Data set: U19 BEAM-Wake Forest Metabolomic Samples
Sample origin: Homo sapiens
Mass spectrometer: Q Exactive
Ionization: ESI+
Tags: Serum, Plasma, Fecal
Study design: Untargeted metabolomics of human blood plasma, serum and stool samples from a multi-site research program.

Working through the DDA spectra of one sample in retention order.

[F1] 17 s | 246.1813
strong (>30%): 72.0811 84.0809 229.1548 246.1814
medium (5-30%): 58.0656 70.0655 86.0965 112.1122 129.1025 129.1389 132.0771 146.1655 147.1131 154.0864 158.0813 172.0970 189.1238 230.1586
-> Ion C11H24N3O3+, likely [M+H]+ of C11H23N3O3; structure open. Likely class: Carboxylic acids and derivatives.
Peak assignments: m/z 58.0656 C3H8N+; m/z 70.0655 C4H8N+; m/z 72.0811 C4H10N+; m/z 84.0809 C5H10N+; m/z 86.0965 C5H12N+; m/z 112.1122 C7H14N+; m/z 129.1025 C6H13N2O+; m/z 129.1389 C7H17N2+; m/z 132.0771 C4H10N3O2+; m/z 146.1655 C7H20N3+; m/z 147.1131 C6H15N2O2+ loss of C5H9NO; m/z 154.0864 C8H12NO2+ loss of C3H12N2O; m/z 158.0813 C7H12NO3+ loss of C4H12N2; m/z 172.0970 C8H14NO3+ loss of C3H10N2; m/z 189.1238 C8H17N2O3+ loss of C3H7N; m/z 229.1548 C11H21N2O3+ loss of NH3; m/z 246.1814 precursor
Candidates for C11H23N3O3 [M+H]+, with the chance of each: N8-succinylspermidine, NCCCNCCCCNC(=O)CCC(=O)O 45%; not listed 55%

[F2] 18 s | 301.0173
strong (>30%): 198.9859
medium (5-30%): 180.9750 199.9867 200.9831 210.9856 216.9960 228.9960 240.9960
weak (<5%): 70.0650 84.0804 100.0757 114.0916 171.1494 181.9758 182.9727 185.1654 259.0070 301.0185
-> No annotation.

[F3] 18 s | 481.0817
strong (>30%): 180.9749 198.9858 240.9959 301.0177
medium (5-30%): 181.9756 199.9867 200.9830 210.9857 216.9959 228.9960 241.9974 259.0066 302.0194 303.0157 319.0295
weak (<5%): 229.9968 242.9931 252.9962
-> Unknown.

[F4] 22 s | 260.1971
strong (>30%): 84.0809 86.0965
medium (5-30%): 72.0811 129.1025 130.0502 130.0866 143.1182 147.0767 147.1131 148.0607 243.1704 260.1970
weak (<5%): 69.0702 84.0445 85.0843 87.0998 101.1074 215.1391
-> Ion C12H26N3O3+, likely [M+H]+ of C12H25N3O3; structure open. Likely class: Carboxylic acids and derivatives.
Peak assignments: m/z 72.0811 C4H10N+; m/z 84.0809 C5H10N+; m/z 86.0965 C5H12N+; m/z 129.1025 C6H13N2O+; m/z 130.0502 C5H8NO3+; m/z 130.0866 C6H12NO2+; m/z 143.1182 C7H15N2O+; m/z 147.0767 C5H11N2O3+; m/z 147.1131 C6H15N2O2+; m/z 243.1704 C12H23N2O3+ loss of NH3; m/z 260.1970 precursor
Candidates for C12H25N3O3 [M+H]+, with the chance of each: isoleucyl-lysine, CCC(C)C(N)C(=O)NC(CCCCN)C(=O)O 17%; leucyllysine, CC(C)CC(N)C(=O)NC(CCCCN)C(=O)O 10%; H-Lys-Leu-OH, CC(C)CC(NC(=O)C(N)CCCCN)C(=O)O 4%; Lysyl-Isoleucine, CCC(C)C(NC(=O)C(N)CCCCN)C(=O)O 4%; not listed 65%

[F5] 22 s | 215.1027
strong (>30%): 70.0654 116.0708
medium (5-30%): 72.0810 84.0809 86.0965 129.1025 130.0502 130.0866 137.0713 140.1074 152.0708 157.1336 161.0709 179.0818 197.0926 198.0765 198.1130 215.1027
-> Ion C9H15N2O4+, likely [M+H]+ of C9H14N2O4; structure open. Likely class: Carboxylic acids and derivatives.
Peak assignments: m/z 70.0654 C4H8N+; m/z 72.0810 C4H10N+; m/z 84.0809 C5H10N+; m/z 86.0965 C5H12N+; m/z 116.0708 C5H10NO2+ loss of C4H5NO2; m/z 129.1025 C6H13N2O+ loss of C3H2O3; m/z 130.0502 C5H8NO3+ loss of C4H7NO; m/z 130.0866 C6H12NO2+ loss of C3H3NO2; m/z 137.0713 C7H9N2O+ loss of C2H6O3; m/z 140.1074 C8H14NO+ loss of CHNO3; m/z 152.0708 C8H10NO2+ loss of CH5NO2; m/z 161.0709 C9H9N2O+ loss of 3 H2O; m/z 179.0818 C9H11N2O2+ loss of 2 H2O; m/z 197.0926 C9H13N2O3+ loss of H2O; m/z 198.0765 C9H12NO4+ loss of NH3; m/z 215.1027 precursor

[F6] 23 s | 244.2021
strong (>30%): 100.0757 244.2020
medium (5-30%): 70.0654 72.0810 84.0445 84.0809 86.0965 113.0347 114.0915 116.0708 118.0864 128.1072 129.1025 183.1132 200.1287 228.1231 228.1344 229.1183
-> Ion C12H26N3O2+, likely [M+H]+ of C12H25N3O2; structure open. Likely class: Carboxylic acids and derivatives.
Peak assignments: m/z 70.0654 C4H8N+; m/z 72.0810 C4H10N+; m/z 84.0445 C4H6NO+; m/z 84.0809 C5H10N+; m/z 86.0965 C5H12N+; m/z 100.0757 C5H10NO+; m/z 113.0347 C4H5N2O2+; m/z 114.0915 C6H12NO+; m/z 116.0708 C5H10NO2+; m/z 118.0864 C5H12NO2+; m/z 128.1072 C7H14NO+; m/z 129.1025 C6H13N2O+; m/z 244.2020 precursor
Candidates for C12H25N3O2 [M+H]+, with the chance of each: CCC(=O)NCCCCNCCCNC(C)=O (in silico) 17%; CCC(=O)NCCCNCCCCNC(C)=O (in silico) 4%; not listed 79%

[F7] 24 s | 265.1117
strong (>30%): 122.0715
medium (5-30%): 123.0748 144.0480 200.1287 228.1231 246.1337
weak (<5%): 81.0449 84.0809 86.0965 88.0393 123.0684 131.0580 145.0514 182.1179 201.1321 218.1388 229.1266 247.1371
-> Ion formula C12H17N4OS+; adduct and structure open. Likely class: Diazines.
Peak assignments: m/z 122.0715 C6H8N3+; m/z 144.0480 C6H10NOS+

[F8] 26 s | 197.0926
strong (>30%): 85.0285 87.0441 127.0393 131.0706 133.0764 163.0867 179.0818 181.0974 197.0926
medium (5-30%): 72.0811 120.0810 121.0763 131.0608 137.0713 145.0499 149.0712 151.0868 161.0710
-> Level 4: C9H13N2O3+.
Peak assignments: m/z 72.0811 C4H10N+; m/z 85.0285 C4H5O2+; m/z 87.0441 C4H7O2+; m/z 120.0810 C8H10N+ loss of CH3NO3; m/z 121.0763 C7H9N2+ loss of C2H4O3; m/z 127.0393 C6H7O3+ loss of C3H6N2; m/z 131.0608 C8H7N2+ loss of CH6O3; m/z 131.0706 C6H11O3+ loss of C3H2N2; m/z 133.0764 C8H9N2+ loss of CH2O2 + H2O; m/z 137.0713 C7H9N2O+ loss of C2H4O2; m/z 149.0712 C8H9N2O+ loss of CH4O2; m/z 151.0868 C8H11N2O+ loss of CH2O2; m/z 161.0710 C9H9N2O+ loss of 2 H2O; m/z 179.0818 C9H11N2O2+ loss of H2O; m/z 197.0926 precursor

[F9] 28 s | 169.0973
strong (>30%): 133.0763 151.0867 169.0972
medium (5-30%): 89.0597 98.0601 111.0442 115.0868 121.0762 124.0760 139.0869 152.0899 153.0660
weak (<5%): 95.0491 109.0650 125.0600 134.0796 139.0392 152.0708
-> Ion C8H13N2O2+, likely [M+H]+ of C8H12N2O2; structure open.
Peak assignments: m/z 95.0491 C6H7O+ loss of C2H6N2O; m/z 98.0601 C5H8NO+ loss of C3H5NO; m/z 109.0650 C7H9O+ loss of CH4N2O; m/z 111.0442 C6H7O2+ loss of C2H6N2; m/z 115.0868 C5H11N2O+ loss of C3H2O; m/z 121.0762 C7H9N2+ loss of CH4O2; m/z 124.0760 C7H10NO+ loss of CH3NO; m/z 125.0600 C7H9O2+ loss of CH4N2; m/z 133.0763 C8H9N2+ loss of 2 H2O; m/z 139.0869 C7H11N2O+ loss of CH2O; m/z 151.0867 C8H11N2O+ loss of H2O; m/z 152.0708 C8H10NO2+ loss of NH3; m/z 153.0660 C7H9N2O2+ loss of CH4; m/z 169.0972 precursor
Candidates for C8H12N2O2 [M+H]+, with the chance of each: 2-[5-(2-hydroxyethyl)pyrazin-2-yl]ethanol, OCCc1cnc(CCO)cn1 30%; 2-[3-(2-hydroxyethyl)pyrazin-2-yl]ethanol, OCCc1nccnc1CCO 11%; not listed 59%

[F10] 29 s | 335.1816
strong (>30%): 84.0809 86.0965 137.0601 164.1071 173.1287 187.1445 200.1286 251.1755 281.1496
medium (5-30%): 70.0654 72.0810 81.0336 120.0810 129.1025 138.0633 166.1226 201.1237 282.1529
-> Ion formula probably C14H27N2O7+. This ion alone may not settle the call.
Peak assignments: m/z 70.0654 C4H8N+; m/z 72.0810 C4H10N+; m/z 81.0336 C5H5O+; m/z 84.0809 C5H10N+; m/z 86.0965 C5H12N+; m/z 120.0810 C8H10N+; m/z 129.1025 C6H13N2O+; m/z 137.0601 C8H9O2+; m/z 164.1071 C10H14NO+; m/z 166.1226 C10H16NO+; m/z 173.1287 C8H17N2O2+; m/z 187.1445 C9H19N2O2+; m/z 200.1286 C10H18NO3+; m/z 201.1237 C9H17N2O3+; m/z 281.1496 C14H21N2O4+ loss of 3 H2O

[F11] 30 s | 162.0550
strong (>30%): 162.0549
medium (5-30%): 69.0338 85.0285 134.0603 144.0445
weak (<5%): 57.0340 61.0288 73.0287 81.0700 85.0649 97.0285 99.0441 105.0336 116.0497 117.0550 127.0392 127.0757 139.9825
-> Formula only (level 4): ion C9H8NO2+; adduct uncertain.
Peak assignments: m/z 57.0340 C3H5O+; m/z 69.0338 C4H5O+ loss of C5H3NO; m/z 73.0287 C3H5O2+ loss of C6H3N; m/z 85.0285 C4H5O2+ loss of C5H3N; m/z 97.0285 C5H5O2+ loss of C4H3N; m/z 105.0336 C7H5O+ loss of C2H3NO; m/z 116.0497 C8H6N+ loss of CH2O2; m/z 134.0603 C8H8NO+ loss of CO; m/z 144.0445 C9H6NO+ loss of H2O; m/z 162.0549 precursor

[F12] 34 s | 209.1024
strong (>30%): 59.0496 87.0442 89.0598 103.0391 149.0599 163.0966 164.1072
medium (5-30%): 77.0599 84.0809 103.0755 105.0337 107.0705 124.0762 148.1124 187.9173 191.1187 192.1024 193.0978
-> Ion formula C8H17O6+; adduct and structure open.
Peak assignments: m/z 59.0496 C3H7O+; m/z 77.0599 C3H9O2+; m/z 87.0442 C4H7O2+; m/z 89.0598 C4H9O2+; m/z 103.0391 C4H7O3+; m/z 103.0755 C5H11O2+; m/z 105.0337 C7H5O+; m/z 107.0705 C4H11O3+; m/z 163.0966 C7H15O4+ loss of CH2O2
